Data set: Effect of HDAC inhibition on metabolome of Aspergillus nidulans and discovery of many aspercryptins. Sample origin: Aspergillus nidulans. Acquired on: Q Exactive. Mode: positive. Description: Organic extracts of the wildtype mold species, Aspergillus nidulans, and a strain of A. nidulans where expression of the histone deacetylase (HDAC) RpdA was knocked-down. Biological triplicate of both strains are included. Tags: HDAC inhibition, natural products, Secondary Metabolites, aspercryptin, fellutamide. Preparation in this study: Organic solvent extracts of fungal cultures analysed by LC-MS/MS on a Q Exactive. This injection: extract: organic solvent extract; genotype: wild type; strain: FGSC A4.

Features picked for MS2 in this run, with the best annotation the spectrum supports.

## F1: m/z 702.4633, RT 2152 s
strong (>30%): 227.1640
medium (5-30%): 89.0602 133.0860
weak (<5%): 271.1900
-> C33H68NO14+; most likely C33H64O14 as [M+NH4]+. No structure assigned. Confidence 0.98.
Annotated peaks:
227.1640 C13H23O3+
133.0860 C6H13O3+
89.0602 C4H9O2+

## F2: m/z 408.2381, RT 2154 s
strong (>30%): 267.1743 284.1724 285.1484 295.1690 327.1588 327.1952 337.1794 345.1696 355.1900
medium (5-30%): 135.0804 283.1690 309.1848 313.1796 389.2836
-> C22H34NO6+; most likely C22H30O6 as [M+NH4]+. No structure assigned. Confidence 0.95.
Annotated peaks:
355.1900 C22H27O4+ (loss of 2 H2O + NH3)
345.1696 C20H25O5+ (loss of C2H9NO)
327.1952 C21H27O3+ (loss of CH7NO3)
327.1588 C20H23O4+ (loss of C2H11NO2)
313.1796 C20H25O3+ (loss of C2H9NO3)
309.1848 C21H25O2+ (loss of CH9NO4)
295.1690 C20H23O2+
283.1690 C19H23O2+
267.1743 C19H23O+
135.0804 C9H11O+

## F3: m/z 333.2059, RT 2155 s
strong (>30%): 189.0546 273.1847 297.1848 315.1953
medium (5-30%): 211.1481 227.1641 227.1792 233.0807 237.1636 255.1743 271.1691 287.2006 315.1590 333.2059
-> The ion is C20H29O4+. Confidence 1.00.
Annotated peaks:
333.2059 C20H29O4+ precursor
315.1953 C20H27O3+ (loss of H2O)
297.1848 C20H25O2+ (loss of 2 H2O)
287.2006 C19H27O2+ (loss of CH2O2)
273.1847 C18H25O2+ (loss of C2H4O2)
271.1691 C18H23O2+ (loss of C2H6O2)
255.1743 C18H23O+ (loss of C2H6O3)
237.1636 C18H21+ (loss of C2H8O4)
233.0807 C13H13O4+
227.1792 C17H23+
227.1641 C13H23O3+
211.1481 C16H19+
189.0546 C11H9O3+

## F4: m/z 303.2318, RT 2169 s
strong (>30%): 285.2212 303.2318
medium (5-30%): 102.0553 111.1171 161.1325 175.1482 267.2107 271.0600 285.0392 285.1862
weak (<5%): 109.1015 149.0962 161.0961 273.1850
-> The ion is C20H31O2+. Confidence 1.00.
Annotated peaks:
303.2318 C20H31O2+ precursor
285.2212 C20H29O+ (loss of H2O)
273.1850 C18H25O2+ (loss of C2H6)
267.2107 C20H27+ (loss of 2 H2O)
175.1482 C13H19+
161.1325 C12H17+
161.0961 C11H13O+
149.0962 C10H13O+
111.1171 C8H15+
109.1015 C8H13+

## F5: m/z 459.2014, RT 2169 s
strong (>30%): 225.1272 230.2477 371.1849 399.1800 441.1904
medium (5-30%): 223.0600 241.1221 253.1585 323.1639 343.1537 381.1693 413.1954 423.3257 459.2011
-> The ion is C25H31O8+. Confidence 1.00.
Annotated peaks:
459.2011 C25H31O8+ precursor
441.1904 C25H29O7+ (loss of H2O)
399.1800 C23H27O6+ (loss of C2H4O2)
381.1693 C23H25O5+ (loss of C2H6O3)
343.1537 C20H23O5+
323.1639 C21H23O3+
253.1585 C18H21O+
241.1221 C16H17O2+
225.1272 C16H17O+
223.0600 C11H11O5+

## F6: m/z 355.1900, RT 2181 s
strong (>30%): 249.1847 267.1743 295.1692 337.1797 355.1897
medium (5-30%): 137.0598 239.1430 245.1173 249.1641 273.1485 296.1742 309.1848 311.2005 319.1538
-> The ion is C22H27O4+. Confidence 1.00.
Annotated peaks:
355.1897 C22H27O4+ precursor
337.1797 C22H25O3+ (loss of H2O)
311.2005 C21H27O2+ (loss of CO2)
309.1848 C21H25O2+ (loss of CH2O2)
295.1692 C20H23O2+ (loss of C2H4O2)
273.1485 C17H21O3+ (loss of C5H6O)
267.1743 C19H23O+ (loss of C3H4O3)
249.1641 C19H21+
245.1173 C15H17O3+
239.1430 C17H19O+
137.0598 C8H9O2+

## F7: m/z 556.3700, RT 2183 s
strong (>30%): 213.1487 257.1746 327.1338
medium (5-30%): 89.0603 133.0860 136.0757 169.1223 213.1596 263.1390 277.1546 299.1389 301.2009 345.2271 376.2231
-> The ion is C26H54NO11+. Confidence 0.98.
Annotated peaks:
301.2009 C16H29O5+
257.1746 C14H25O4+
213.1487 C12H21O3+
169.1223 C10H17O2+
133.0860 C6H13O3+
89.0603 C4H9O2+

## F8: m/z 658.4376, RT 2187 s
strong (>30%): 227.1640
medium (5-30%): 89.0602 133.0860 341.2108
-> C31H64NO13+; most likely C31H60O13 as [M+NH4]+. No structure assigned. Confidence 0.98.
Annotated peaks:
341.2108 C22H29O3+
227.1640 C13H23O3+
133.0860 C6H13O3+
89.0602 C4H9O2+
Possible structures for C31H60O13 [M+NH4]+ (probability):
CC(=O)CCCCCCCCC(=O)OCCOCCOCCOCCOCCOCCOCCOCCOCCOCCO (in silico) 13%
C=C(CCCCCCCCC(=O)O)OCCOCCOCCOCCOCCOCCOCCOCCOCCOCCO (in silico) 4%
none of these 83%

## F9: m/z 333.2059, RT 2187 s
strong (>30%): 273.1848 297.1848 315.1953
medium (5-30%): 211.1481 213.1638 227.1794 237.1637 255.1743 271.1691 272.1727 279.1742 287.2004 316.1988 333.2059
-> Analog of hydroxyprogesterone (CC(=O)C1(O)CCC2C3CCC4=CC(=O)CCC4(C)C3CCC21C); mass difference +1.9793, +O -CH2. Likely C20H28O4, observed as [M+H]+. The link is tentative.
Annotated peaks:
333.2059 C20H29O4+ precursor
315.1953 C20H27O3+ (loss of H2O)
297.1848 C20H25O2+ (loss of 2 H2O)
287.2004 C19H27O2+ (loss of CH2O2)
279.1742 C20H23O+ (loss of 3 H2O)
273.1848 C18H25O2+ (loss of C2H4O2)
271.1691 C18H23O2+ (loss of C2H6O2)
255.1743 C18H23O+ (loss of C2H6O3)
237.1637 C18H21+ (loss of C2H8O4)
213.1638 C16H21+
211.1481 C16H19+

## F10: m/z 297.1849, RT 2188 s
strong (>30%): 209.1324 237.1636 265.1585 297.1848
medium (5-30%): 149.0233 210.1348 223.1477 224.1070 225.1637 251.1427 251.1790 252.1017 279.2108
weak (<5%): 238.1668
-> The ion is C20H25O2+. Confidence 1.00.
Annotated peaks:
297.1848 C20H25O2+ precursor
265.1585 C19H21O+ (loss of CH4O)
237.1636 C18H21+ (loss of C2H4O2)
225.1637 C17H21+ (loss of C3H4O2)
209.1324 C16H17+ (loss of C4H8O2)

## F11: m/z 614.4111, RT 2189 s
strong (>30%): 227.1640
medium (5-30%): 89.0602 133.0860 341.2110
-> C29H60NO12+; most likely C29H56O12 as [M+NH4]+. No structure assigned. Confidence 0.98.
Annotated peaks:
227.1640 C13H23O3+
133.0860 C6H13O3+
89.0602 C4H9O2+

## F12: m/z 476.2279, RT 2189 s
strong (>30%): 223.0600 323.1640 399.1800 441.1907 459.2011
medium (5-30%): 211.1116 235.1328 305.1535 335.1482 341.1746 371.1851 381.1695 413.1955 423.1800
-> C25H34NO8+; most likely C25H30O8 as [M+NH4]+. No structure assigned. Confidence 0.98.
Annotated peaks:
459.2011 C25H31O8+ (loss of NH3)
441.1907 C25H29O7+ (loss of H2O + NH3)
423.1800 C25H27O6+ (loss of 2 H2O + NH3)
413.1955 C24H29O6+ (loss of CH5NO2)
399.1800 C23H27O6+ (loss of C2H7NO2)
381.1695 C23H25O5+ (loss of C2H9NO3)
371.1851 C22H27O5+
341.1746 C21H25O4+
323.1640 C21H23O3+
235.1328 C14H19O3+
223.0600 C11H11O5+
211.1116 C15H15O+

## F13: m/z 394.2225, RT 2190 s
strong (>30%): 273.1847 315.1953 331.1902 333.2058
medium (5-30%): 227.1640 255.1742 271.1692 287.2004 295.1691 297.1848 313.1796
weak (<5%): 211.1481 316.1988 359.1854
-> C21H32NO6+; most likely C21H28O6 as [M+NH4]+. No structure assigned. Confidence 0.96.
Annotated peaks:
359.1854 C21H27O5+ (loss of H2O + NH3)
333.2058 C20H29O4+ (loss of CH3NO2)
331.1902 C20H27O4+ (loss of CH5NO2)
315.1953 C20H27O3+ (loss of CH5NO3)
313.1796 C20H25O3+ (loss of CH7NO3)
297.1848 C20H25O2+ (loss of CH7NO4)
295.1691 C20H23O2+ (loss of CH9NO4)
287.2004 C19H27O2+
273.1847 C18H25O2+
271.1692 C18H23O2+
255.1742 C18H23O+
227.1640 C13H23O3+
211.1481 C16H19+

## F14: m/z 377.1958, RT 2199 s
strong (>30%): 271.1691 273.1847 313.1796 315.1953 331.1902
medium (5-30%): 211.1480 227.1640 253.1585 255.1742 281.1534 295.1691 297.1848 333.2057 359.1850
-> C21H29O6+; most likely C21H28O6 as [M+H]+. No structure assigned. Confidence 0.91.
Annotated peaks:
359.1850 C21H27O5+ (loss of H2O)
331.1902 C20H27O4+ (loss of CH2O2)
315.1953 C20H27O3+ (loss of CH2O3)
313.1796 C20H25O3+ (loss of CH2O2 + H2O)
297.1848 C20H25O2+ (loss of CH4O4)
295.1691 C20H23O2+ (loss of CH6O4)
281.1534 C19H21O2+ (loss of C2H8O4)
273.1847 C18H25O2+
271.1691 C18H23O2+
255.1742 C18H23O+
253.1585 C18H21O+
227.1640 C13H23O3+
211.1480 C16H19+

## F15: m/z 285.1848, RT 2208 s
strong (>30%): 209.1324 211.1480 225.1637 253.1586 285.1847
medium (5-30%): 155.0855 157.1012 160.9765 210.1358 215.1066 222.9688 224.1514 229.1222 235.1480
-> The ion is C19H25O2+. Confidence 0.99.
Annotated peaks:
285.1847 C19H25O2+ precursor
253.1586 C18H21O+ (loss of CH4O)
235.1480 C18H19+ (loss of CH6O2)
229.1222 C15H17O2+ (loss of C4H8)
225.1637 C17H21+ (loss of C2H4O2)
215.1066 C14H15O2+ (loss of C5H10)
211.1480 C16H19+ (loss of C3H6O2)
209.1324 C16H17+ (loss of C3H8O2)
157.1012 C12H13+
155.0855 C12H11+

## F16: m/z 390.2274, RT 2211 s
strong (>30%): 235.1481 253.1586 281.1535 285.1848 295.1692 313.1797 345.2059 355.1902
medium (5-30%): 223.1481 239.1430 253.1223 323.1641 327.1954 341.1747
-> The ion is C22H32NO5+. Likely class: Prenol lipids. Confidence 0.95.
Annotated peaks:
355.1902 C22H27O4+ (loss of H2O + NH3)
345.2059 C21H29O4+ (loss of CH3NO)
341.1747 C21H25O4+ (loss of CH7NO)
327.1954 C21H27O3+ (loss of CH5NO2)
323.1641 C21H23O3+ (loss of CH9NO2)
313.1797 C20H25O3+ (loss of C2H7NO2)
295.1692 C20H23O2+ (loss of C2H9NO3)
285.1848 C19H25O2+
281.1535 C19H21O2+
253.1586 C18H21O+
239.1430 C17H19O+
223.1481 C17H19+

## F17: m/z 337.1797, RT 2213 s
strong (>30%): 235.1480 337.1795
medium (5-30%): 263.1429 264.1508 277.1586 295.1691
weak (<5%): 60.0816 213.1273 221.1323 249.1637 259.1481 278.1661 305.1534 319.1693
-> The ion is C22H25O3+. Confidence 0.99.
Annotated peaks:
337.1795 C22H25O3+ precursor
319.1693 C22H23O2+ (loss of H2O)
305.1534 C21H21O2+ (loss of CH4O)
295.1691 C20H23O2+ (loss of C2H2O)
277.1586 C20H21O+ (loss of C2H4O2)
264.1508 C19H20O+•
263.1429 C19H19O+ (loss of C3H6O2)
259.1481 C20H19+ (loss of C2H6O3)
249.1637 C19H21+ (loss of C3H4O3)
235.1480 C18H19+
221.1323 C17H17+
213.1273 C15H17O+

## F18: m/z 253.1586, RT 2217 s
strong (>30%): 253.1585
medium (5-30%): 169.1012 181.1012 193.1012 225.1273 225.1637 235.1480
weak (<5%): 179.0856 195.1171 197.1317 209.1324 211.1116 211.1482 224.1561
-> The ion is C18H21O+. Confidence 1.00.
Annotated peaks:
253.1585 C18H21O+ precursor
235.1480 C18H19+ (loss of H2O)
225.1637 C17H21+ (loss of CO)
225.1273 C16H17O+ (loss of C2H4)
224.1561 C17H20+•
211.1482 C16H19+ (loss of C2H2O)
211.1116 C15H15O+ (loss of C3H6)
209.1324 C16H17+ (loss of C2H4O)
195.1171 C15H15+ (loss of C3H6O)
193.1012 C15H13+ (loss of C3H8O)
181.1012 C14H13+ (loss of C4H8O)
179.0856 C14H11+ (loss of C4H10O)
169.1012 C13H13+ (loss of C5H8O)

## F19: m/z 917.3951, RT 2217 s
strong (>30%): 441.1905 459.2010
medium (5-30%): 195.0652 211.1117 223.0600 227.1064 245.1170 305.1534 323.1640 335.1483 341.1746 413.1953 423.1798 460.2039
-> The ion is C50H61O16+. Confidence 0.97.
Annotated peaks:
459.2010 C25H31O8+
441.1905 C25H29O7+
423.1798 C25H27O6+
341.1746 C21H25O4+
323.1640 C21H23O3+
305.1534 C21H21O2+
245.1170 C15H17O3+
227.1064 C15H15O2+
223.0600 C11H11O5+
211.1117 C15H15O+
195.0652 C10H11O4+

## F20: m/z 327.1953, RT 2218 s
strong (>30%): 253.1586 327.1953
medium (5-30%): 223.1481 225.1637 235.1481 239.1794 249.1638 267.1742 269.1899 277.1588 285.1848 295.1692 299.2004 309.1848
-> The ion is C21H27O3+. Confidence 1.00.
Annotated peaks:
327.1953 C21H27O3+ precursor
309.1848 C21H25O2+ (loss of H2O)
299.2004 C20H27O2+ (loss of CO)
295.1692 C20H23O2+ (loss of CH4O)
285.1848 C19H25O2+ (loss of C2H2O)
277.1588 C20H21O+ (loss of CH6O2)
269.1899 C19H25O+ (loss of C2H2O2)
267.1742 C19H23O+ (loss of C2H4O2)
253.1586 C18H21O+ (loss of C3H6O2)
249.1638 C19H21+ (loss of C2H6O3)
239.1794 C18H23+ (loss of C3H4O3)
235.1481 C18H19+ (loss of C3H8O3)
225.1637 C17H21+
223.1481 C17H19+

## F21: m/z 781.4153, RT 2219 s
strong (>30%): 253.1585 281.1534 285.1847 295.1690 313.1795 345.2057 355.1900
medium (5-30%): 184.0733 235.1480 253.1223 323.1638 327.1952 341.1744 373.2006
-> The ion is C44H61O12+. Likely class: Prenol lipids. Confidence 0.93.
Annotated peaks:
373.2006 C22H29O5+
345.2057 C21H29O4+
327.1952 C21H27O3+
323.1638 C21H23O3+
313.1795 C20H25O3+
295.1690 C20H23O2+
285.1847 C19H25O2+
281.1534 C19H21O2+
253.1585 C18H21O+
253.1223 C17H17O2+
235.1480 C18H19+
184.0733 C9H12O4+•

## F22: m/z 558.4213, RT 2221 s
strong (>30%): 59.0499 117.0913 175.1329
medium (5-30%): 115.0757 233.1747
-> PPG (9), CC(O)COC(C)COC(C)COC(C)COC(C)COC(C)COC(C)COC(C)COC(C)CO; C27H56O10, [M+NH4]+. No standard was run. Likely class: Organooxygen compounds. Confidence 0.96.
Annotated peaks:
233.1747 C12H25O4+
175.1329 C9H19O3+
117.0913 C6H13O2+
115.0757 C6H11O2+
59.0499 C3H7O+
Possible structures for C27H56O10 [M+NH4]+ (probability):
PPG (9), CC(O)COC(C)COC(C)COC(C)COC(C)COC(C)COC(C)COC(C)COC(C)CO 96%
none of these 4%

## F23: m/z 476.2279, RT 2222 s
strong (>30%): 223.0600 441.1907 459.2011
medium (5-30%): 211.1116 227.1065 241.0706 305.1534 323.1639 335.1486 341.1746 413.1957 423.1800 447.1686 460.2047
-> C25H34NO8+; most likely C25H30O8 as [M+NH4]+. No structure assigned. Confidence 0.99.
Annotated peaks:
459.2011 C25H31O8+ (loss of NH3)
441.1907 C25H29O7+ (loss of H2O + NH3)
423.1800 C25H27O6+ (loss of 2 H2O + NH3)
413.1957 C24H29O6+ (loss of CH5NO2)
341.1746 C21H25O4+
335.1486 C18H23O6+
323.1639 C21H23O3+
241.0706 C11H13O6+
227.1065 C15H15O2+
223.0600 C11H11O5+
211.1116 C15H15O+

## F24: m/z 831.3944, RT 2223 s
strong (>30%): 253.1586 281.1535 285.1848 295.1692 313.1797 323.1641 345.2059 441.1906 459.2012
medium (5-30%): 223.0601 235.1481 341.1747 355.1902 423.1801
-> No annotation.

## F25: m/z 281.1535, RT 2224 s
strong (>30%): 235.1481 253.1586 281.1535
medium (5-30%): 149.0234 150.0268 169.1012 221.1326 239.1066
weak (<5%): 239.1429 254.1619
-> The ion is C19H21O2+. Confidence 1.00.
Annotated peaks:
281.1535 C19H21O2+ precursor
253.1586 C18H21O+ (loss of CO)
239.1429 C17H19O+ (loss of C2H2O)
239.1066 C16H15O2+ (loss of C3H6)
235.1481 C18H19+ (loss of CH2O2)
221.1326 C17H17+ (loss of C2H4O2)
169.1012 C13H13+

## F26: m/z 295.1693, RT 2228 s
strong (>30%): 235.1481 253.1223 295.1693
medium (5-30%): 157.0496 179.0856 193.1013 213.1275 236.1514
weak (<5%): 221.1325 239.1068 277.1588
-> The ion is C20H23O2+. Confidence 1.00.
Annotated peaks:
295.1693 C20H23O2+ precursor
277.1588 C20H21O+ (loss of H2O)
253.1223 C17H17O2+ (loss of C3H6)
239.1068 C16H15O2+ (loss of C4H8)
235.1481 C18H19+ (loss of C2H4O2)
221.1325 C17H17+ (loss of C3H6O2)
213.1275 C15H17O+ (loss of C5H6O)
193.1013 C15H13+
179.0856 C14H11+

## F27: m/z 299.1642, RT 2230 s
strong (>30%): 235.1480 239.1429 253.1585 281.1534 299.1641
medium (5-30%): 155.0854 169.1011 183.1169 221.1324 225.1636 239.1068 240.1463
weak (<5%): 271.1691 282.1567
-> The ion is C19H23O3+. Confidence 1.00.
Annotated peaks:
299.1641 C19H23O3+ precursor
281.1534 C19H21O2+ (loss of H2O)
271.1691 C18H23O2+ (loss of CO)
253.1585 C18H21O+ (loss of CH2O2)
239.1429 C17H19O+ (loss of C2H4O2)
239.1068 C16H15O2+ (loss of C3H8O)
235.1480 C18H19+ (loss of CH2O2 + H2O)
225.1636 C17H21+ (loss of C2H2O3)
221.1324 C17H17+ (loss of C2H6O3)
183.1169 C14H15+
169.1011 C13H13+
155.0854 C12H11+

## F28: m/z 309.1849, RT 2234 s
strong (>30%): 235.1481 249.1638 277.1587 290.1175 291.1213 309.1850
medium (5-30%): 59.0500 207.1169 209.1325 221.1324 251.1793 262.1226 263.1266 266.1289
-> The ion is C21H25O2+. Confidence 0.99.
Annotated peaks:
309.1850 C21H25O2+ precursor
277.1587 C20H21O+ (loss of CH4O)
251.1793 C19H23+ (loss of C2H2O2)
249.1638 C19H21+ (loss of C2H4O2)
235.1481 C18H19+ (loss of C3H6O2)
221.1324 C17H17+ (loss of C4H8O2)
209.1325 C16H17+
207.1169 C16H15+
59.0500 C3H7O+

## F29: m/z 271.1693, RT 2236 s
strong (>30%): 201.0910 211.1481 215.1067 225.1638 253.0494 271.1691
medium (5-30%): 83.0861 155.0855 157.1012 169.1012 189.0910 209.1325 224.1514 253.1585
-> The ion is C18H23O2+. Confidence 1.00.
Annotated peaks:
271.1691 C18H23O2+ precursor
253.1585 C18H21O+ (loss of H2O)
225.1638 C17H21+ (loss of CH2O2)
215.1067 C14H15O2+ (loss of C4H8)
211.1481 C16H19+ (loss of C2H4O2)
209.1325 C16H17+ (loss of C2H6O2)
201.0910 C13H13O2+ (loss of C5H10)
189.0910 C12H13O2+ (loss of C6H10)
169.1012 C13H13+
157.1012 C12H13+
155.0855 C12H11+
83.0861 C6H11+

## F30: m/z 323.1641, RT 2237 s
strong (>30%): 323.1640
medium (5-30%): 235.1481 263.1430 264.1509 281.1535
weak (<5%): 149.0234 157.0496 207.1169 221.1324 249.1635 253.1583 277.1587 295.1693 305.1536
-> The ion is C21H23O3+. Confidence 0.96.
Annotated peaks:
323.1640 C21H23O3+ precursor
305.1536 C21H21O2+ (loss of H2O)
295.1693 C20H23O2+ (loss of CO)
281.1535 C19H21O2+ (loss of C2H2O)
277.1587 C20H21O+ (loss of CH2O2)
264.1509 C19H20O+•
263.1430 C19H19O+ (loss of C2H4O2)
235.1481 C18H19+ (loss of C3H4O3)
221.1324 C17H17+
207.1169 C16H15+
149.0234 C8H5O3+

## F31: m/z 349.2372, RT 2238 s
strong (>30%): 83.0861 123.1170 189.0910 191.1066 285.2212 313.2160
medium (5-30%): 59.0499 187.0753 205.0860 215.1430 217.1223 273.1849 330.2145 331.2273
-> C21H33O4+; most likely C21H32O4 as [M+H]+. No structure assigned. Confidence 0.93.
Annotated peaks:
331.2273 C21H31O3+ (loss of H2O)
313.2160 C21H29O2+ (loss of 2 H2O)
285.2212 C20H29O+ (loss of CH2O2 + H2O)
273.1849 C18H25O2+ (loss of C3H8O2)
217.1223 C14H17O2+
215.1430 C15H19O+
205.0860 C12H13O3+
191.1066 C12H15O2+
189.0910 C12H13O2+
187.0753 C12H11O2+
123.1170 C9H15+
83.0861 C6H11+
59.0499 C3H7O+

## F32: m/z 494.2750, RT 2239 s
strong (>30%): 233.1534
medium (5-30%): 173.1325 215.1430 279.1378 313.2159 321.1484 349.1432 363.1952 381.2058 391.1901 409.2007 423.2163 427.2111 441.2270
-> C26H40NO8+; most likely C26H36O8 as [M+NH4]+. No structure assigned. Confidence 0.99.
Annotated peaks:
441.2270 C26H33O6+ (loss of 2 H2O + NH3)
427.2111 C25H31O6+ (loss of CH9NO2)
423.2163 C26H31O5+ (loss of H9NO3)
409.2007 C25H29O5+ (loss of CH11NO3)
391.1901 C25H27O4+
381.2058 C24H29O4+
363.1952 C24H27O3+
313.2159 C21H29O2+
233.1534 C15H21O2+
215.1430 C15H19O+
173.1325 C13H17+

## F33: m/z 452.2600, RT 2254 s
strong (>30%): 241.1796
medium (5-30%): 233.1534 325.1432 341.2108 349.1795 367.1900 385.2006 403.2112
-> No annotation.
